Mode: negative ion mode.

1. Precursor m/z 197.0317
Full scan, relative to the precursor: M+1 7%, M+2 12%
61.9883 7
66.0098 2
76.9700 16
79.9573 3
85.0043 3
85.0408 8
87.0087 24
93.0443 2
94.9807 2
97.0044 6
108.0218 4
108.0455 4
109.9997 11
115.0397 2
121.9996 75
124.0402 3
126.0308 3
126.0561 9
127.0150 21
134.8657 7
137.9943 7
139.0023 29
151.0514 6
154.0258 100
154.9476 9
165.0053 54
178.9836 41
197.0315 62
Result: Likely formula C6H6N4O4 ([M-H]-, ion C6H5N4O4-). (p = 0.97). RT 3.1 min. Collision energy 77.
Assigned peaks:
- 85.0408 = C3H5N2O-
- 87.0087 = C3H3O3-
- 97.0044 = C3HN2O2-
- 109.9997 = C3N3O2- loss of C3H5NO2
- 121.9996 = C4N3O2- loss of C2H5NO2
- 127.0150 = C4H3N2O3- loss of C2H2N2O
- 137.9943 = C4N3O3- loss of C2H5NO
- 139.0023 = C4HN3O3-•
- 154.0258 = C5H4N3O3- loss of HNCO
- 197.0315 = C6H5N4O4- (precursor)

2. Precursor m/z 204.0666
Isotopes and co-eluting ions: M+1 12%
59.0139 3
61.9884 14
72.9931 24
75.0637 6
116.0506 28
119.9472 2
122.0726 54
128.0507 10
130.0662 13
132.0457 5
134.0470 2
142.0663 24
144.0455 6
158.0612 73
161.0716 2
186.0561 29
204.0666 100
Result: Composition C11H10NO3-; not identified further. Class: Indoles and derivatives. (p = 1.00). RT 3.1 min. Collision energy 77.
Assigned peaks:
- 72.9931 = C2HO3-
- 116.0506 = C8H6N- loss of C3H4O3
- 128.0507 = C9H6N- loss of C2H4O3
- 130.0662 = C9H8N- loss of C2H2O3
- 132.0457 = C8H6NO- loss of C3H4O2
- 142.0663 = C10H8N- loss of CH2O3
- 144.0455 = C9H6NO- loss of C2H4O2
- 158.0612 = C10H8NO- loss of CH2O2
- 186.0561 = C11H8NO2- loss of H2O
- 204.0666 = C11H10NO3- (precursor)

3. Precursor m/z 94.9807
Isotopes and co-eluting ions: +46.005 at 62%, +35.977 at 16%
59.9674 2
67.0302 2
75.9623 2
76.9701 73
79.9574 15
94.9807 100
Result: Composition CH3O3S-; not identified further. Possibly formed in the source. (p = 0.94). RT 3.1 min. Collision energy 77.
Assigned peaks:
- 76.9701 = CHO2S- loss of H2O
- 94.9807 = CH3O3S- (precursor)

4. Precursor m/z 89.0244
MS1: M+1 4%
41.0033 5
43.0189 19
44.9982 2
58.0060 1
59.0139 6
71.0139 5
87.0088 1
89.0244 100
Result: Composition C3H5O3-; not identified further. Possibly formed in the source. (p = 1.00). RT 3.1 min. Collision energy 77.
Assigned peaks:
- 41.0033 = C2HO- loss of CH4O2
- 43.0189 = C2H3O- loss of CH2O2
- 44.9982 = CHO2- loss of C2H4O
- 59.0139 = C2H3O2- loss of CH2O
- 71.0139 = C3H3O2- loss of H2O
- 89.0244 = C3H5O3- (precursor)

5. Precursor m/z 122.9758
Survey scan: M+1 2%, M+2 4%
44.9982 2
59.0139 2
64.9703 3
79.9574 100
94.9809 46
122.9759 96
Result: Likely formula C2H4O4S ([M-H]-, ion C2H3O4S-). (p = 1.00). RT 3.2 min. Collision energy 77.
Candidates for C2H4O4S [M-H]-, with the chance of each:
- Sulfoacetaldehyde, O=CCS(=O)(=O)O 48%
- oxirane-2-sulfonic acid, O=S(=O)(O)C1CO1 4%
- something else 48%
Assigned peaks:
- 94.9809 = CH3O3S- loss of CO
- 122.9759 = C2H3O4S- (precursor)

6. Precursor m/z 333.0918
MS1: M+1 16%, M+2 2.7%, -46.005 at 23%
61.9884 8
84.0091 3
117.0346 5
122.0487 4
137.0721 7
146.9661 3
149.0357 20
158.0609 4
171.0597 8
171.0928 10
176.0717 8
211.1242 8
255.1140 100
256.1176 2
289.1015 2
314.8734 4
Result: Composition C16H17N2O4S-; not identified further. (p = 0.99). RT 3.2 min. Collision energy 77.
Assigned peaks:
- 117.0346 = C8H5O-
- 137.0721 = C7H9N2O-
- 149.0357 = C7H5N2O2-
- 171.0597 = C7H11N2OS-
- 171.0928 = C11H11N2-
- 176.0717 = C10H10NO2-
- 211.1242 = C14H15N2-
- 255.1140 = C15H15N2O2- loss of CH2O2S

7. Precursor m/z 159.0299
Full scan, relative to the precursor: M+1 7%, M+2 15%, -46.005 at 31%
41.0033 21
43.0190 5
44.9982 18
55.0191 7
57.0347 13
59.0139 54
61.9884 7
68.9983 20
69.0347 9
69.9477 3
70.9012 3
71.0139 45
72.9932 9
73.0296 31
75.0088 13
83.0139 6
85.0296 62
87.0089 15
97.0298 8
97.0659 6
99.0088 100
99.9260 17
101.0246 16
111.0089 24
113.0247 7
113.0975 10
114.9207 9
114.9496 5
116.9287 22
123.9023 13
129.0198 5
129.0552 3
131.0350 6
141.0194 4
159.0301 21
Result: Composition C6H7O5-; not identified further. (p = 1.00). RT 3.2 min. Collision energy 77.
Assigned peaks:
- 41.0033 = C2HO-
- 43.0190 = C2H3O-
- 44.9982 = CHO2-
- 55.0191 = C3H3O-
- 57.0347 = C3H5O-
- 59.0139 = C2H3O2-
- 68.9983 = C3HO2- loss of C3H6O3
- 69.0347 = C4H5O- loss of C2H2O4
- 71.0139 = C3H3O2- loss of C3H4O3
- 72.9932 = C2HO3- loss of C4H6O2
- 73.0296 = C3H5O2- loss of C3H2O3
- 75.0088 = C2H3O3- loss of C4H4O2
- 83.0139 = C4H3O2- loss of C2H4O3
- 85.0296 = C4H5O2- loss of C2H2O3
- 87.0089 = C3H3O3- loss of C3H4O2
- 97.0298 = C5H5O2- loss of CH2O3
- 99.0088 = C4H3O3- loss of C2H4O2
- 101.0246 = C4H5O3- loss of C2H2O2
- 111.0089 = C5H3O3- loss of CH4O2
- 113.0247 = C5H5O3- loss of CH2O2
- 129.0198 = C5H5O4- loss of CH2O
- 131.0350 = C5H7O4- loss of CO
- 141.0194 = C6H5O4- loss of H2O
- 159.0301 = C6H7O5- (precursor)

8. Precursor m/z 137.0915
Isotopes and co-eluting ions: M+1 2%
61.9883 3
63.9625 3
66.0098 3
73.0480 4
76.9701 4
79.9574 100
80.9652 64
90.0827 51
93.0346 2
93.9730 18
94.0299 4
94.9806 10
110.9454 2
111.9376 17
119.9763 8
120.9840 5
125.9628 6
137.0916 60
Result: Not annotated. RT 3.2 min. Collision energy 77.

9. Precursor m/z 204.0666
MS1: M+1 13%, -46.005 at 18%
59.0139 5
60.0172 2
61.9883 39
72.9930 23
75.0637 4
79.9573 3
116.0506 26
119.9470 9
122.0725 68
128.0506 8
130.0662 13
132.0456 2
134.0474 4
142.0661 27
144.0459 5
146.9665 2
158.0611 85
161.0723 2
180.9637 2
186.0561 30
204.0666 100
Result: Composition C11H10NO3-; not identified further. (p = 1.00). RT 3.2 min. Collision energy 77.
Assigned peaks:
- 59.0139 = C2H3O2-
- 72.9930 = C2HO3-
- 116.0506 = C8H6N- loss of C3H4O3
- 128.0506 = C9H6N- loss of C2H4O3
- 130.0662 = C9H8N- loss of C2H2O3
- 142.0661 = C10H8N- loss of CH2O3
- 144.0459 = C9H6NO- loss of C2H4O2
- 158.0611 = C10H8NO- loss of CH2O2
- 186.0561 = C11H8NO2- loss of H2O
- 204.0666 = C11H10NO3- (precursor)

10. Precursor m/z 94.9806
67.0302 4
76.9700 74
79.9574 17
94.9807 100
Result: Composition CH3O3S-; not identified further. Possibly formed in the source. (p = 0.95). RT 3.2 min. Collision energy 77.
Assigned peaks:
- 76.9700 = CHO2S- loss of H2O
- 94.9807 = CH3O3S- (precursor)

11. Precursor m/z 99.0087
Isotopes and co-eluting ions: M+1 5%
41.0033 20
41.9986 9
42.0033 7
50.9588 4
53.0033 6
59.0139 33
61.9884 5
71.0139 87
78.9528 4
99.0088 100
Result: Composition C4H3O3-; not identified further. (p = 1.00). RT 3.2 min. Collision energy 77.
Assigned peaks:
- 41.0033 = C2HO- loss of C2H2O2
- 53.0033 = C3HO- loss of CH2O2
- 71.0139 = C3H3O2- loss of CO
- 99.0088 = C4H3O3- (precursor)

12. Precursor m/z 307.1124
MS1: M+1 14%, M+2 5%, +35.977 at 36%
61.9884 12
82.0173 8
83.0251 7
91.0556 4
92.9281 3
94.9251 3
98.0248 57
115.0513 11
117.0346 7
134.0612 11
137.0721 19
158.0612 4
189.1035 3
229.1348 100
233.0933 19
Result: Composition C15H19N2O3S-; not identified further. (p = 0.93). RT 3.2 min. Collision energy 77.
Assigned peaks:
- 83.0251 = C3H3N2O-
- 91.0556 = C7H7-
- 98.0248 = C4H4NO2-
- 115.0513 = C4H7N2O2-
- 117.0346 = C8H5O-
- 134.0612 = C8H8NO-
- 137.0721 = C7H9N2O-
- 229.1348 = C14H17N2O- loss of CH2O2S
- 233.0933 = C12H13N2O3- loss of C3H6S

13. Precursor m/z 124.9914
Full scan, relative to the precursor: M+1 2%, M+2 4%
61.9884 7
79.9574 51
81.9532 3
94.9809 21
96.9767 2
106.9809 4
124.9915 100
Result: Composition C2H5O4S-; not identified further. (p = 1.00). RT 3.2 min. Collision energy 77.
Assigned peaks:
- 94.9809 = CH3O3S- loss of CH2O
- 106.9809 = C2H3O3S- loss of H2O
- 124.9915 = C2H5O4S- (precursor)

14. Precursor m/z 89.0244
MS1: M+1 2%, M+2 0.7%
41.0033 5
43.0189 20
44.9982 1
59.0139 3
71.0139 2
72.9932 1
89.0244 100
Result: Composition C3H5O3-; not identified further. Possibly formed in the source. (p = 1.00). RT 3.2 min. Collision energy 77.
Assigned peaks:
- 41.0033 = C2HO- loss of CH4O2
- 43.0189 = C2H3O- loss of CH2O2
- 44.9982 = CHO2- loss of C2H4O
- 59.0139 = C2H3O2- loss of CH2O
- 71.0139 = C3H3O2- loss of H2O
- 89.0244 = C3H5O3- (precursor)

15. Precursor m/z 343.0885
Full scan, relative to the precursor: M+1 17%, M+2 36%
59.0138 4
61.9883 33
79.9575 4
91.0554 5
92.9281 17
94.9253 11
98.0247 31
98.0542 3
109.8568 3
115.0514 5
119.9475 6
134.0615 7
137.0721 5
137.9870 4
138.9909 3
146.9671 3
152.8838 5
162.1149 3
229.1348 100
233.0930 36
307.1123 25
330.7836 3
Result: Composition C15H20ClN2O3S-; not identified further. Another ion of the same compound would help confirm this. (p = 0.91). RT 3.2 min. Collision energy 77.
Assigned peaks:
- 91.0554 = C7H7-
- 98.0247 = C4H4NO2-
- 115.0514 = C4H7N2O2-
- 134.0615 = C8H8NO-
- 137.0721 = C7H9N2O-
- 229.1348 = C14H17N2O-
- 233.0930 = C12H13N2O3-
- 307.1123 = C15H19N2O3S- loss of HCl

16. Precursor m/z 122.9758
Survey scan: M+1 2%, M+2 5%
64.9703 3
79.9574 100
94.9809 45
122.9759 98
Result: Likely formula C2H4O4S ([M-H]-, ion C2H3O4S-). (p = 1.00). RT 3.2 min. Collision energy 77.
Candidates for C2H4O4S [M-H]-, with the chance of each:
- Sulfoacetaldehyde, O=CCS(=O)(=O)O 48%
- oxirane-2-sulfonic acid, O=S(=O)(O)C1CO1 4%
- something else 48%
Assigned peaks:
- 94.9809 = CH3O3S- loss of CO
- 122.9759 = C2H3O4S- (precursor)

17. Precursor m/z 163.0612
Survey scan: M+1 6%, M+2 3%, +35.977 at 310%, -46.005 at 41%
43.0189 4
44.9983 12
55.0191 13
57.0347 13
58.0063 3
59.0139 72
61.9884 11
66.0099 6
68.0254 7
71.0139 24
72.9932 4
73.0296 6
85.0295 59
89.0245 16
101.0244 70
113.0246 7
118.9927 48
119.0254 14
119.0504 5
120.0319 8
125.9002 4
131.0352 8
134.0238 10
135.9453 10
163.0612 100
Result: Composition C6H11O5-; not identified further. (p = 1.00). RT 3.3 min. Collision energy 77.
Assigned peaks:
- 43.0189 = C2H3O-
- 44.9983 = CHO2-
- 55.0191 = C3H3O-
- 57.0347 = C3H5O-
- 59.0139 = C2H3O2-
- 71.0139 = C3H3O2- loss of C3H8O3
- 72.9932 = C2HO3- loss of C4H10O2
- 73.0296 = C3H5O2- loss of C3H6O3
- 85.0295 = C4H5O2- loss of C2H6O3
- 89.0245 = C3H5O3- loss of C3H6O2
- 101.0244 = C4H5O3- loss of C2H6O2
- 113.0246 = C5H5O3- loss of CH6O2
- 131.0352 = C5H7O4- loss of CH4O
- 163.0612 = C6H11O5- (precursor)

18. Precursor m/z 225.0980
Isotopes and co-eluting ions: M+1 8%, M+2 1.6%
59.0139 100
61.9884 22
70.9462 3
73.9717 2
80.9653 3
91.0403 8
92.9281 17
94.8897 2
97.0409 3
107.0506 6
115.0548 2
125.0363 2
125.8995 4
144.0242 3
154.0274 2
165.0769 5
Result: Composition C8H17O7-; not identified further. (p = 1.00). RT 3.3 min. Collision energy 77.
Assigned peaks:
- 59.0139 = C2H3O2-
- 91.0403 = C3H7O3-
- 107.0506 = C7H7O-
- 165.0769 = C6H13O5- loss of C2H4O2

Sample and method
Organism: Mus musculus
Mass spectrometer: Thermo orbitrap exploris 240
Study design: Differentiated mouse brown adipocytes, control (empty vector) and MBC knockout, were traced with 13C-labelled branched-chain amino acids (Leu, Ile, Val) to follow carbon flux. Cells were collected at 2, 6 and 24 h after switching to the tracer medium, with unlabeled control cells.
Sample: treatment: 13C-labelled BCAA (Leu, Ile, Val) tracer; material: differentiated brown adipocytes; genotype: control (empty vector); time: 24 h; chromatography: HILIC; ACQUITY UPLC BEH Amide (100 × 2.1mm, 1.7um)
Study: 13C BCAA tracing in differentiated brown adipocyte
Repository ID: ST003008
